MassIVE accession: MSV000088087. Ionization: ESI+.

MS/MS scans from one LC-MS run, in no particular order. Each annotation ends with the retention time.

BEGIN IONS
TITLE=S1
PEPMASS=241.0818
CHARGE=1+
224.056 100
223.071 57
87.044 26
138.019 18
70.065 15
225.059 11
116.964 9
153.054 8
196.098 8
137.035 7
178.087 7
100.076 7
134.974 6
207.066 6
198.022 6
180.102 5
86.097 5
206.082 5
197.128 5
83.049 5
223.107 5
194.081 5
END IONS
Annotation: Ion C10H13N2O5+, likely [M+H]+ of C10H12N2O5; structure open. Elutes at 1.69 min.
Fragment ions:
m/z 70.065 C4H8N+
m/z 83.049 C5H7O+
m/z 87.044 C4H7O2+
m/z 100.076 C5H10NO+
m/z 137.035 C6H5N2O2+
m/z 138.019 C6H4NO3+
m/z 153.054 C8H9O3+ (loss of C2H4N2O2)
m/z 223.071 C10H11N2O4+ (loss of H2O)
m/z 224.056 C10H10NO5+ (loss of NH3)

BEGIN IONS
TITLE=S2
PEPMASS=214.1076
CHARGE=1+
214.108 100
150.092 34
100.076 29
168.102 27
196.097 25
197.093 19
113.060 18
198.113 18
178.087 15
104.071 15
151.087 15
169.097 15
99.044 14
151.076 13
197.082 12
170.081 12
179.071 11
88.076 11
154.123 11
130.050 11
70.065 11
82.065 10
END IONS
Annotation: The ion is C10H16NO4+. Elutes at 1.53 min.
Fragment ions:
m/z 70.065 C4H8N+
m/z 82.065 C5H8N+
m/z 88.076 C4H10NO+
m/z 99.044 C5H7O2+
m/z 100.076 C5H10NO+
m/z 104.071 C4H10NO2+
m/z 113.060 C6H9O2+
m/z 130.050 C5H8NO3+ (loss of C5H8O)
m/z 150.092 C9H12NO+ (loss of CH2O2 + H2O)
m/z 151.076 C9H11O2+ (loss of CH5NO2)
m/z 168.102 C9H14NO2+ (loss of CH2O2)
m/z 170.081 C8H12NO3+ (loss of C2H4O)
m/z 178.087 C10H12NO2+ (loss of 2 H2O)
m/z 179.071 C10H11O3+ (loss of H2O + NH3)
m/z 196.097 C10H14NO3+ (loss of H2O)
m/z 197.082 C10H13O4+ (loss of NH3)
m/z 214.108 C10H16NO4+ (precursor)

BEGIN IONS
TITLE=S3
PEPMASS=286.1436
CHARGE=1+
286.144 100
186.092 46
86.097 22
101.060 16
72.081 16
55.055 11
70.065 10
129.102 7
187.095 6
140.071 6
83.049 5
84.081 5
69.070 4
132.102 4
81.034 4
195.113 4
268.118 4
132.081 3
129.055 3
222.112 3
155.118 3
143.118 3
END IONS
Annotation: The ion is C17H20NO3+. Elutes at 2.21 min.
Fragment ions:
m/z 55.055 C4H7+
m/z 69.070 C5H9+
m/z 70.065 C4H8N+
m/z 72.081 C4H10N+
m/z 81.034 C5H5O+
m/z 83.049 C5H7O+
m/z 84.081 C5H10N+
m/z 86.097 C5H12N+
m/z 101.060 C5H9O2+
m/z 129.055 C6H9O3+
m/z 132.081 C9H10N+
m/z 132.102 C6H14NO2+
m/z 140.071 C7H10NO2+
m/z 186.092 C12H12NO+
m/z 222.112 C12H16NO3+ (loss of C5H4)
m/z 286.144 C17H20NO3+ (precursor)

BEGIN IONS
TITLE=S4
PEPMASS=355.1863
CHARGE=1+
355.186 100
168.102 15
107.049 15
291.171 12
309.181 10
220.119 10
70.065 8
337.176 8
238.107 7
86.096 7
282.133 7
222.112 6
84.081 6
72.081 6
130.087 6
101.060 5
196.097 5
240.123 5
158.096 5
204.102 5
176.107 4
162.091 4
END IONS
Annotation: Ion C17H27N2O6+, likely [M+H]+ of C17H26N2O6; structure open. Elutes at 2.26 min.
Chance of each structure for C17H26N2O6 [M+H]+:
CC(C)CC1C(=O)N2CCCC2C2(O)OC(C(=O)O)(C(C)C)C(=O)N12 (28%)
CC(CC(C)C(=O)N1CCCC1C(=O)O)C(=O)N1CCCC1C(=O)O (8%)
CC(C)(CC(=O)N1CCCC1C(=O)O)CC(=O)N1CCCC1C(=O)O (3%)
O=C(O)C1CCCN1C(=O)CCCCCC(=O)N1CCCC1C(=O)O (in silico) (3%)
something else (58%)
Fragment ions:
m/z 70.065 C4H8N+
m/z 72.081 C4H10N+
m/z 84.081 C5H10N+
m/z 86.096 C5H12N+
m/z 101.060 C5H9O2+
m/z 107.049 C7H7O+
m/z 130.087 C6H12NO2+
m/z 158.096 C11H12N+
m/z 162.091 C10H12NO+
m/z 168.102 C9H14NO2+
m/z 176.107 C11H14NO+
m/z 196.097 C10H14NO3+
m/z 204.102 C12H14NO2+
m/z 220.119 C9H18NO5+
m/z 222.112 C12H16NO3+
m/z 238.107 C12H16NO4+
m/z 240.123 C12H18NO4+
m/z 282.133 C14H20NO5+ (loss of C3H7NO)
m/z 291.171 C16H23N2O3+ (loss of CH2O2 + H2O)
m/z 309.181 C16H25N2O4+ (loss of CH2O2)
m/z 337.176 C17H25N2O5+ (loss of H2O)
m/z 355.186 C17H27N2O6+ (precursor)

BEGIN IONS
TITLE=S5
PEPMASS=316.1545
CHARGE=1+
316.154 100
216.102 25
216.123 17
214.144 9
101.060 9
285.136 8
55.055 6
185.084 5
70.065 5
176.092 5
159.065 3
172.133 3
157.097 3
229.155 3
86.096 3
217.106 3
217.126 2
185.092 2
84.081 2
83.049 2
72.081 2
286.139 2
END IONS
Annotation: The ion is C18H22NO4+. Elutes at 1.38 min.
Fragment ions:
m/z 55.055 C4H7+
m/z 70.065 C4H8N+
m/z 72.081 C4H10N+
m/z 83.049 C5H7O+
m/z 84.081 C5H10N+
m/z 86.096 C5H12N+
m/z 101.060 C5H9O2+
m/z 159.065 C7H11O4+
m/z 176.092 C7H14NO4+
m/z 185.084 C12H11NO+•
m/z 216.102 C13H14NO2+
m/z 216.123 C10H18NO4+
m/z 285.136 C17H19NO3+•
m/z 316.154 C18H22NO4+ (precursor)

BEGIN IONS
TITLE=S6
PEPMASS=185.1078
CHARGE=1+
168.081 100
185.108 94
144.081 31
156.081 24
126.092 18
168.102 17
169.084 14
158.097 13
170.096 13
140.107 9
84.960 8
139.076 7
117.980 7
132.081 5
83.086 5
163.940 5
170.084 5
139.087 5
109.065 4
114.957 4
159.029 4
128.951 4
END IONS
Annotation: The ion is C12H13N2+. Elutes at 2.07 min.
Fragment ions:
m/z 132.081 C9H10N+ (loss of C3H3N)
m/z 144.081 C10H10N+ (loss of C2H3N)
m/z 156.081 C11H10N+ (loss of CH3N)
m/z 158.097 C11H12N+ (loss of HCN)
m/z 168.081 C12H10N+ (loss of NH3)
m/z 185.108 C12H13N2+ (precursor)

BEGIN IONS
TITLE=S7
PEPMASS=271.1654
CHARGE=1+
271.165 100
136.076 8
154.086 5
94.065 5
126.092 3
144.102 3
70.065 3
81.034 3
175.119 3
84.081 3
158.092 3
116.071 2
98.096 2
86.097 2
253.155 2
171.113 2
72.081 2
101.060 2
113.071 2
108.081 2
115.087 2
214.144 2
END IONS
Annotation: Best ion formula, uncertain: C13H23N2O4+. Elutes at 2.10 min.
Fragment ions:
m/z 70.065 C4H8N+
m/z 72.081 C4H10N+
m/z 81.034 C5H5O+
m/z 84.081 C5H10N+
m/z 86.097 C5H12N+
m/z 94.065 C6H8N+
m/z 98.096 C6H12N+
m/z 101.060 C5H9O2+
m/z 108.081 C7H10N+
m/z 113.071 C5H9N2O+
m/z 115.087 C5H11N2O+
m/z 116.071 C5H10NO2+
m/z 126.092 C7H12NO+
m/z 136.076 C8H10NO+
m/z 144.102 C7H14NO2+
m/z 154.086 C8H12NO2+
m/z 171.113 C8H15N2O2+
m/z 214.144 C11H20NO3+ (loss of C2H3NO)
m/z 253.155 C13H21N2O3+ (loss of H2O)
m/z 271.165 C13H23N2O4+ (precursor)

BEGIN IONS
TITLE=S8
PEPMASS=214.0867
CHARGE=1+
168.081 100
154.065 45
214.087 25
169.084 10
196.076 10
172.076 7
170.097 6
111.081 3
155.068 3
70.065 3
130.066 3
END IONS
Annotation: Best ion formula, uncertain: C13H12NO2+. Elutes at 2.08 min.
Fragment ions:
m/z 154.065 C11H8N+ (loss of C2H4O2)
m/z 168.081 C12H10N+ (loss of CH2O2)
m/z 170.097 C12H12N+ (loss of CO2)
m/z 172.076 C11H10NO+ (loss of C2H2O)
m/z 196.076 C13H10NO+ (loss of H2O)
m/z 214.087 C13H12NO2+ (precursor)

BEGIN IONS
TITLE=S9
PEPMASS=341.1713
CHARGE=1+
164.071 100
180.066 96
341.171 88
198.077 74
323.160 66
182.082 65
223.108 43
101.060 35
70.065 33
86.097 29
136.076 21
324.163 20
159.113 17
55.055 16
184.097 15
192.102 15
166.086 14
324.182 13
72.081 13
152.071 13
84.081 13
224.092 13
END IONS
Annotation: Best ion formula, uncertain: C16H25N2O6+. Elutes at 2.14 min.
Fragment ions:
m/z 55.055 C4H7+
m/z 70.065 C4H8N+
m/z 72.081 C4H10N+
m/z 84.081 C5H10N+
m/z 86.097 C5H12N+
m/z 101.060 C5H9O2+
m/z 136.076 C8H10NO+
m/z 152.071 C8H10NO2+
m/z 159.113 C7H15N2O2+
m/z 164.071 C9H10NO2+
m/z 166.086 C9H12NO2+
m/z 180.066 C9H10NO3+
m/z 182.082 C9H12NO3+
m/z 184.097 C9H14NO3+
m/z 192.102 C11H14NO2+
m/z 198.077 C9H12NO4+
m/z 223.108 C11H15N2O3+
m/z 224.092 C11H14NO4+
m/z 323.160 C16H23N2O5+ (loss of H2O)
m/z 341.171 C16H25N2O6+ (precursor)

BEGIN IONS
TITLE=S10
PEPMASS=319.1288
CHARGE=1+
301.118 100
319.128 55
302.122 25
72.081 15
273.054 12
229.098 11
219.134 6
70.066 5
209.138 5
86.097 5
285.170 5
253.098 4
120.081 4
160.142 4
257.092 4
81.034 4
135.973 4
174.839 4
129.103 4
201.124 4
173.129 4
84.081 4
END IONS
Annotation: Best ion formula, uncertain: C16H19N2O5+. Elutes at 1.26 min.
Fragment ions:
m/z 70.066 C4H8N+
m/z 72.081 C4H10N+
m/z 86.097 C5H12N+
m/z 120.081 C8H10N+
m/z 229.098 C13H13N2O2+ (loss of C3H6O3)
m/z 253.098 C15H13N2O2+ (loss of CH6O3)
m/z 301.118 C16H17N2O4+ (loss of H2O)
m/z 319.128 C16H19N2O5+ (precursor)

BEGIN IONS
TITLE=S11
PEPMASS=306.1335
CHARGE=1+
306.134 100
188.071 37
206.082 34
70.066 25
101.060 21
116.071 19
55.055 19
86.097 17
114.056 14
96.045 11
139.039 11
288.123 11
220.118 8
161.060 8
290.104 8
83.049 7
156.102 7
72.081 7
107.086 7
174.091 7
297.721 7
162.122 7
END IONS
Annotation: Best ion formula, uncertain: C16H20NO5+. Elutes at 1.61 min.
Fragment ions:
m/z 55.055 C4H7+
m/z 70.066 C4H8N+
m/z 72.081 C4H10N+
m/z 83.049 C5H7O+
m/z 86.097 C5H12N+
m/z 96.045 C5H6NO+
m/z 101.060 C5H9O2+
m/z 107.086 C8H11+
m/z 114.056 C5H8NO2+
m/z 116.071 C5H10NO2+
m/z 139.039 C7H7O3+
m/z 156.102 C8H14NO2+
m/z 161.060 C10H9O2+
m/z 174.091 C11H12NO+
m/z 188.071 C11H10NO2+
m/z 206.082 C11H12NO3+
m/z 288.123 C16H18NO4+ (loss of H2O)
m/z 306.134 C16H20NO5+ (precursor)

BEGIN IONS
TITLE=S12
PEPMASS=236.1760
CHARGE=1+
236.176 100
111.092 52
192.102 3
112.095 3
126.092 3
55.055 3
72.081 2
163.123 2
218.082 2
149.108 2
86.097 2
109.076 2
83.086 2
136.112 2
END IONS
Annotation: The ion is C13H22N3O+. Elutes at 2.22 min.
Fragment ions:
m/z 55.055 C4H7+
m/z 72.081 C4H10N+
m/z 111.092 C6H11N2+
m/z 126.092 C7H12NO+
m/z 149.108 C9H13N2+ (loss of C4H9NO)
m/z 163.123 C10H15N2+ (loss of C3H7NO)
m/z 236.176 C13H22N3O+ (precursor)
